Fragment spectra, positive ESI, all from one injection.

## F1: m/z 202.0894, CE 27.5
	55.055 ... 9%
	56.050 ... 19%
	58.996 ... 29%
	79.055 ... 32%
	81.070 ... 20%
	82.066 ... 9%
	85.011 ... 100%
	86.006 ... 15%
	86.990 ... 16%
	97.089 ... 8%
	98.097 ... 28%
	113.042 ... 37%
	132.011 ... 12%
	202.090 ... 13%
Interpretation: The ion is C9H16NO2S+. Class: Carboxylic acids and derivatives.
Peak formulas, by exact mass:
  202.090 C9H16NO2S+ (precursor)
  132.011 C4H6NO2S+ (loss of C5H10)
  113.042 C6H9S+ (loss of C3H7NO2)
  98.097 C6H12N+
  86.990 C3H3OS+
  86.006 C3H4NS+
  85.011 C4H5S+
  82.066 C5H8N+
  81.070 C6H9+
  79.055 C6H7+
  58.996 C2H3S+
  56.050 C3H6N+
  55.055 C4H7+

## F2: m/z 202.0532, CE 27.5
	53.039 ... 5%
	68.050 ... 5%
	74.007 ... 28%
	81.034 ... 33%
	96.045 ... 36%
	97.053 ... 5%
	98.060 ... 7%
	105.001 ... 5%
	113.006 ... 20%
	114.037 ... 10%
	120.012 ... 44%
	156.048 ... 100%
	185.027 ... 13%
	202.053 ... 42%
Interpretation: Ion C8H12NO3S+, likely [M+H]+ of C8H11NO3S; structure open. Class: Carboxylic acids and derivatives.
Peak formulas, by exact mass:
  202.053 C8H12NO3S+ (precursor)
  185.027 C8H9O3S+ (loss of NH3)
  156.048 C7H10NOS+ (loss of CH2O2)
  120.012 C3H6NO2S+ (loss of C5H6O)
  114.037 C5H8NS+ (loss of C3H4O3)
  113.006 C5H5OS+ (loss of C3H7NO2)
  105.001 C3H5O2S+ (loss of C5H7NO)
  98.060 C5H8NO+
  96.045 C5H6NO+
  81.034 C5H5O+
  74.007 C2H4NS+
  68.050 C4H6N+
  53.039 C4H5+

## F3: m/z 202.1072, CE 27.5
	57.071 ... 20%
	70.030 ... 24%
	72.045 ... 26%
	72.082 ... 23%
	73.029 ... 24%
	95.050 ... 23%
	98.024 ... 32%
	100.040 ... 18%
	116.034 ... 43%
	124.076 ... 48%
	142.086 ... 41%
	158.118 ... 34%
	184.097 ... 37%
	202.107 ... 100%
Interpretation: The ion is C9H16NO4+. Class: Organooxygen compounds.
Peak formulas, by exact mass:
  202.107 C9H16NO4+ (precursor)
  184.097 C9H14NO3+ (loss of H2O)
  158.118 C8H16NO2+ (loss of CO2)
  142.086 C7H12NO2+ (loss of C2H4O2)
  124.076 C7H10NO+ (loss of C2H6O3)
  116.034 C4H6NO3+ (loss of C5H10O)
  100.040 C4H6NO2+
  98.024 C4H4NO2+
  95.050 C6H7O+
  73.029 C3H5O2+
  72.082 C4H10N+
  72.045 C3H6NO+
  70.030 C3H4NO+
  57.071 C4H9+

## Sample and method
Species named by the depositors: Passiflora edulis
Mass spectrometer: Q Exactive
Title: Reference metabolome of Passiflora edulis, several tissues, redundant spectra removed
